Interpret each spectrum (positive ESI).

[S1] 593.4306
57.0706|2 / 59.0610|7 C2H7N2+ / 86.0969|2 / 95.0857|2 / 104.1072|21 C5H14NO+ / 116.9681|3 / 120.0808|100 C8H10N+ / 180.1016|38 C10H14NO2+ / 184.0737|3 / 195.0359|7 / 414.3357|3
What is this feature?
Ion formula C37H57N2O4+; adduct and structure open. Elutes at 9.1 min.

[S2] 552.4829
57.0707|23 C4H9+ / 60.0816|7 / 67.0547|7 C5H7+ / 69.0705|7 C5H9+ / 71.0861|29 C5H11+ / 81.0699|8 C6H9+ / 83.0863|6 C6H11+ / 85.1015|25 C6H13+ / 89.0603|100 / 95.0856|6 C7H11+ / 101.0604|6 C5H9O2+ / 104.1072|29 / 133.0857|47 / 161.9210|5 / 166.8246|5 / 177.1124|6 / 184.0734|7 / 195.0348|7 / 283.1748|9 / 405.3795|6 / 480.2407|8 / 535.4555|74
Annotation?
Ion formula C30H66NO7+; adduct and structure open. Class: Organooxygen compounds. Elutes at 8.4 min.

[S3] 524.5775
55.0550|1 C4H7+ / 57.0706|4 C4H9+ / 58.0659|7 C3H8N+ / 64.0780|1 / 69.0706|4 C5H9+ / 71.0862|1 C5H11+ / 73.0289|1 / 83.0862|2 C6H11+ / 85.1016|2 C6H13+ / 89.0602|1 / 97.1018|1 C7H13+ / 104.1074|2 C5H14NO+ / 184.0732|4 / 256.2996|1 / 268.2998|1 C18H38N+ / 284.3303|1 / 363.1433|1 / 408.1924|1 / 483.3463|4 / 506.5659|16 C35H72N+ / 507.5670|1 / 524.5762|100 C35H74NO+ (precursor)
What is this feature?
Ion C35H74NO+, likely [M+H]+ of C35H73NO; structure open. Elutes at 11.4 min.
Structure candidates for C35H73NO [M+H]+, most likely first: 18-(heptadecylamino)octadecan-7-ol, CCCCCCCCCCCCCCCCCNCCCCCCCCCCCC(O)CCCCCC (8%); CCCCCCCCCCCCCCCCCNCC(O)CCCCCCCCCCCCCCCC (in silico) (7%); not listed (85%)

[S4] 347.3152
57.0706|23 C4H9+ / 65.0973|4 / 69.0708|7 C5H9+ / 71.0860|39 C5H11+ / 73.0291|6 C3H5O2+ / 80.9486|6 / 85.1016|24 C6H13+ / 89.0603|100 / 96.0742|5 / 111.0921|7 / 116.0794|6 / 116.9681|7 / 133.0861|13 / 151.0960|59 C6H15O4+ / 151.8556|7 / 290.2252|7
Annotation?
Ion C20H43O4+, likely [M+H]+ of C20H42O4; structure open. Elutes at 5.5 min.
Structure candidates for C20H42O4 [M+H]+, most likely first: 2-[2-(2-tetradecoxyethoxy)ethoxy]ethanol, CCCCCCCCCCCCCCOCCOCCOCCO (54%); not listed (46%)

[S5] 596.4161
57.0706|6 C4H9+ / 59.0610|3 / 69.0706|7 C5H9+ / 71.0859|5 C5H11+ / 83.0860|13 C6H11+ / 85.0288|4 / 85.1017|6 C6H13+ / 92.0216|3 / 94.8953|3 / 97.1017|10 C7H13+ / 100.1124|4 / 111.1171|5 C8H15+ / 113.0233|4 C5H5O3+ / 116.9682|15 / 137.0596|100 C8H9O2+ / 141.0182|15 C6H5O4+ / 161.0594|4 C10H9O2+ / 194.0664|3 / 195.0358|23 / 403.3567|57 / 517.8289|4 / 543.3674|6
Which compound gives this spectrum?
Ion C33H58NO8+, likely [M+NH4]+ of C33H54O8; structure open. Elutes at 6.5 min.

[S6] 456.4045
57.0707|2 / 59.0610|3 / 60.0817|11 C3H10N+ / 69.0704|2 / 81.0704|3 / 85.0290|100 C4H5O2+ / 95.0859|2 / 144.1020|2 / 341.3043|2 / 401.2227|2 / 414.2701|7 / 456.4043|65 C27H54NO4+ (precursor)
Annotation?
Ion formula C27H54NO4+; adduct and structure open. Elutes at 6.2 min.

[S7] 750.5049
67.0548|7 C5H7+ / 71.0858|3 / 79.0546|5 C6H7+ / 81.0705|6 C6H9+ / 85.1018|4 / 86.0969|55 C5H12N+ / 92.0215|22 / 95.0864|5 C7H11+ / 99.0036|4 / 125.0000|7 / 132.8405|4 / 146.9815|67 C2H5NaO4P+ / 184.0730|100 / 232.7431|4 / 247.2688|4 / 263.2140|4 / 545.4503|7 / 566.4829|6 / 567.4327|18 / 750.4954|48
Annotation?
Ion formula C40H74NNaO8P+; adduct and structure open. Elutes at 10.1 min.

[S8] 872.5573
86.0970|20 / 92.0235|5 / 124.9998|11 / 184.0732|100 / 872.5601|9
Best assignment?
No confident match or formula. Elutes at 10.4 min.

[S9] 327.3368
57.0707|11 C4H9+ / 71.0863|12 C5H11+ / 72.0449|1 C3H6NO+ / 75.0562|5 C2H7N2O+ / 76.0929|1 / 85.1017|6 C6H13+ / 88.0762|1 C4H10NO+ / 89.0602|1 / 89.9824|1 / 92.0219|1 / 98.9846|7 / 136.1416|1 / 246.0812|1 / 283.3182|1 / 284.2954|4 C18H38NO+ / 284.3312|13 C19H42N+ / 288.9139|1 / 327.3374|100 C20H43N2O+ (precursor)
Annotation?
Ion C20H43N2O+, likely [M+H]+ of C20H42N2O; structure open. Elutes at 8.1 min.
Structure candidates for C20H42N2O [M+H]+, most likely first: 1-methyl-1-octadecylurea, CCCCCCCCCCCCCCCCCCN(C)C(N)=O (8%); nonadecylurea, CCCCCCCCCCCCCCCCCCCNC(N)=O (3%); not listed (89%)

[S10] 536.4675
55.0551|3 / 57.0706|4 / 58.0660|3 / 60.0814|10 C3H10N+ / 67.0548|2 / 69.0705|10 C5H9+ / 71.0861|3 / 81.0705|2 / 83.0860|11 C6H11+ / 85.0290|100 C4H5O2+ / 91.0585|2 / 92.0196|6 / 92.0250|4 / 95.0861|3 / 97.1017|4 / 107.0861|2 / 109.1018|3 / 109.8960|2 / 144.1016|4 / 299.0615|10 / 300.0619|3 / 536.4680|71 C33H62NO4+ (precursor)
Which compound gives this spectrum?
Ion formula C33H62NO4+; adduct and structure open. Elutes at 8.2 min.

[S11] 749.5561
71.0736|6 / 81.0706|3 C6H9+ / 86.0970|62 C5H12N+ / 92.0216|16 / 146.9818|46 C2H5NaO4P+ / 184.0730|31 / 195.0361|6 / 294.8083|4 / 432.7835|4 / 526.4913|5 / 548.7843|4 / 566.4901|90 / 567.4880|12 / 690.4821|38 / 724.6318|4 / 749.5531|100 C41H79N2NaO6P+ (precursor)
Annotation?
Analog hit: SM 36:2;O2 | [M+Na]+ | delta -2.0157 | -H2. So [M+Na]+ of C41H79N2O6P. Most simply two fewer hydrogens (one more ring or double bond), position undetermined. The link is tentative. Elutes at 11.7 min.

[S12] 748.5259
55.0550|15 C4H7+ / 57.0707|14 C4H9+ / 67.0550|40 C5H7+ / 69.0706|21 C5H9+ / 79.0548|34 C6H7+ / 81.0706|39 C6H9+ / 83.0860|15 C6H11+ / 86.0970|15 C5H12N+ / 91.0548|41 C7H7+ / 92.0238|14 / 93.0704|32 C7H9+ / 95.0859|35 C7H11+ / 97.1019|13 C7H13+ / 105.0704|17 C8H9+ / 109.1016|14 C8H13+ / 117.0699|14 C9H9+ / 119.0855|22 C9H11+ / 184.0731|44 C5H15NO4P+ / 308.2947|16 / 361.2740|100 C23H37O3+ / 388.2614|61 C20H39NO4P+ / 607.5079|32
Identity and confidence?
Ion formula C43H75NO7P+; adduct and structure open. Class: Glycerophospholipids. Elutes at 13.8 min.

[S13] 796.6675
67.0549|4 C5H7+ / 69.0705|4 / 81.0705|5 C6H9+ / 82.0656|7 C5H8N+ / 83.0859|3 / 86.0969|12 / 92.0192|4 / 93.0703|3 / 95.0862|6 C7H11+ / 97.1016|4 / 124.9996|7 / 184.0732|51 / 250.2525|9 / 252.2681|15 / 264.2682|100 / 265.2722|5 / 282.2788|7 / 616.6018|21 / 617.6025|4 / 618.6168|5 / 634.6109|4 / 796.6674|24 C47H90NO8+ (precursor)
What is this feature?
Head-group and chain ions give hexosylceramide: HexCer 18:1;O2/23:1, C47H89NO8, [M+H]+. Elutes at 16.2 min.

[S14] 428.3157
57.0707|3 / 59.0612|13 / 81.0705|10 C6H9+ / 85.0654|9 C5H9O+ / 90.0554|100 C3H8NO2+ / 92.0200|2 / 93.0702|2 / 95.0860|2 / 129.0550|2 / 157.1017|2 / 159.1163|2 / 195.0369|2 / 321.2553|2 / 339.2681|6 / 428.3156|22 C27H42NO3+ (precursor)
Best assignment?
Ion formula C27H42NO3+; adduct and structure open. Elutes at 5.8 min.
Structure candidates for C27H45NO5 [M+H-2H2O]+, most likely first: Ala-HDCA, CC(NC(=O)CCC(C)C1CCC2C3CC(O)C4CC(O)CCC4(C)C3CCC12C)C(=O)O (in silico) (12%); COC1CCC2(C)C(C1)CC(O)C1C2CCC2(C)C(C(C)CCC(=O)NCC(=O)O)CCC12 (10%); COC1CC2CC(O)CCC2(C)C2CCC3(C)C(C(C)CCC(=O)NCC(=O)O)CCC3C12 (4%); not listed (74%)

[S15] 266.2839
55.0549|3 C4H7+ / 56.0502|3 C3H6N+ / 57.0705|1 C4H9+ / 67.0550|11 C5H7+ / 69.0705|9 C5H9+ / 81.0705|16 C6H9+ / 83.0861|8 C6H11+ / 95.0859|17 C7H11+ / 97.1016|6 C7H13+ / 98.9845|2 / 109.1016|6 C8H13+ / 266.2839|100 C18H36N+ (precursor)
Best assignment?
Ion formula C18H36N+; adduct and structure open. Elutes at 5.6 min.

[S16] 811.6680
60.0816|3 / 86.0970|17 C5H12N+ / 124.9998|10 C2H6O4P+ / 184.0732|100 C5H15NO4P+ / 185.0768|2
Which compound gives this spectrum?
Level 3: SM 42:3;O2 | C47H91N2O6P | [M+H]+. Only the total of carbons and double bonds is known. Elutes at 15.6 min.

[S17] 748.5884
60.0816|4 / 86.0969|15 C5H12N+ / 124.9998|9 C2H6O4P+ / 184.0731|100 C5H15NO4P+ / 185.0773|2 / 748.5849|10 C41H83NO8P+ (precursor)
What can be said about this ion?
Ion C41H83NO8P+, likely [M+H]+ of C41H82NO8P; structure open. Class: Glycerophospholipids. Elutes at 14.9 min.

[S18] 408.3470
67.0549|5 C5H7+ / 69.0706|5 C5H9+ / 81.0704|8 C6H9+ / 86.0970|100 C5H12N+ / 89.0603|4 / 95.0860|4 C7H11+ / 109.1016|2 / 146.1174|70 C7H16NO2+ / 348.3250|8 / 376.3218|2 / 408.3491|10 C25H46NO3+ (precursor)
Identity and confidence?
Ion C25H46NO3+, likely [M+H]+ of C25H45NO3; structure open. Elutes at 5.9 min.

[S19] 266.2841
55.0550|4 C4H7+ / 56.0502|2 C3H6N+ / 57.0707|3 C4H9+ / 64.0579|1 / 67.0549|17 C5H7+ / 69.0705|15 C5H9+ / 71.0861|2 C5H11+ / 81.0706|18 C6H9+ / 83.0861|13 C6H11+ / 92.0219|7 / 95.0860|26 C7H11+ / 97.1016|4 C7H13+ / 98.9846|2 / 109.1015|8 C8H13+ / 111.1169|2 C8H15+ / 112.0664|2 / 137.9166|2 / 228.2104|2 / 266.2838|100 C18H36N+ (precursor)
Identity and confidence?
Ion formula C18H36N+; adduct and structure open. Elutes at 10.2 min.

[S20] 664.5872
57.0707|44 C4H9+ / 60.0452|69 / 67.0549|71 C5H7+ / 69.0705|60 C5H9+ / 81.0705|94 C6H9+ / 83.0861|54 C6H11+ / 93.0702|29 C7H9+ / 95.0859|95 C7H11+ / 97.1016|40 C7H13+ / 109.1014|39 C8H13+ / 121.1015|30 C9H13+ / 280.2625|27 / 327.0786|40 / 337.2739|70 C21H37O3+ / 339.2883|63 / 365.3056|56 C23H41O3+ / 367.3201|67 / 383.1405|43 / 439.2036|62 / 495.2657|76 / 496.2686|52 / 629.5503|100 C41H73O4+
What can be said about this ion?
Ion formula C41H78NO5+; adduct and structure open. Elutes at 16.1 min.

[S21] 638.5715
55.0550|10 C4H7+ / 57.0343|9 C3H5O+ / 57.0707|28 C4H9+ / 60.0453|10 C2H6NO+ / 67.0549|35 C5H7+ / 69.0705|25 C5H9+ / 71.0862|29 C5H11+ / 81.0705|46 C6H9+ / 83.0861|21 C6H11+ / 85.1018|19 C6H13+ / 95.0860|48 C7H11+ / 97.1017|18 C7H13+ / 107.0858|10 C8H11+ / 109.1014|24 C8H13+ / 121.1015|10 C9H13+ / 123.1170|12 C9H15+ / 337.2733|87 / 339.2891|21 / 341.3046|100 / 600.5313|10 / 603.5342|60 / 604.5357|11
Identity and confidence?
Head-group and chain ions give diacylglycerol: DG 18:0_18:2, C39H72O5, [M+NH4]+. Elutes at 16.1 min.

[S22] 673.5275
60.0813|2 / 73.0291|3 / 86.0970|14 C5H12N+ / 124.9998|3 / 184.0732|100 C5H15NO4P+
What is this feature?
Lipid: SM 32:2;O2 (C37H73N2O6P, [M+H]+). Sum composition; the individual chains are not resolved. Elutes at 9.2 min.

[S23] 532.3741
59.0612|25 / 60.0816|6 C3H10N+ / 86.0970|27 C5H12N+ / 95.0859|6 C7H11+ / 104.1073|100 C5H14NO+ / 119.0856|3 / 142.1222|2 / 146.9817|13 C2H5NaO4P+ / 444.3181|2 / 473.3003|80 C23H47NaO6P+ / 474.3026|11 / 491.3097|7 / 532.3735|85 C26H56NNaO6P+ (precursor)
Best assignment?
Ion C26H56NNaO6P+, likely [M+Na]+ of C26H56NO6P; structure open. Elutes at 5.8 min.

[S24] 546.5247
55.0551|23 C4H7+ / 57.0708|27 C4H9+ / 67.0550|33 C5H7+ / 69.0706|61 C5H9+ / 70.0658|10 C4H8N+ / 71.0862|20 C5H11+ / 81.0705|47 C6H9+ / 83.0862|58 C6H11+ / 85.1020|13 C6H13+ / 93.0704|13 C7H9+ / 95.0860|50 C7H11+ / 97.1016|41 C7H13+ / 100.1125|63 C6H14N+ / 107.0860|11 C8H11+ / 109.1015|28 C8H13+ / 111.1171|12 C8H15+ / 116.9684|15 / 121.1014|15 C9H13+ / 195.0365|17 / 264.2682|42 / 266.2840|100 / 282.2789|30
Identity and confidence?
Lipid: Cer 18:1;O2/18:1 (C36H69NO3, [M+H-H2O]+). Elutes at 16.7 min.

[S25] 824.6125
60.0816|4 / 86.0969|19 C5H12N+ / 124.9999|11 C2H6O4P+ / 184.0731|100 C5H15NO4P+ / 185.0767|5 / 824.6171|8 C47H87NO8P+ (precursor)
Annotation?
Ion C47H87NO8P+, likely [M+H]+ of C47H86NO8P; structure open. Class: Glycerophospholipids. Elutes at 15.0 min.

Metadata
Organism or sample type: Homo sapiens
Acquired on: Q-Exactive MS
Study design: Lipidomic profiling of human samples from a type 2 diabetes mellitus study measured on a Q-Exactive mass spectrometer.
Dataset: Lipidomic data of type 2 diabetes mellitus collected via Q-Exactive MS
Tags: metabolomics
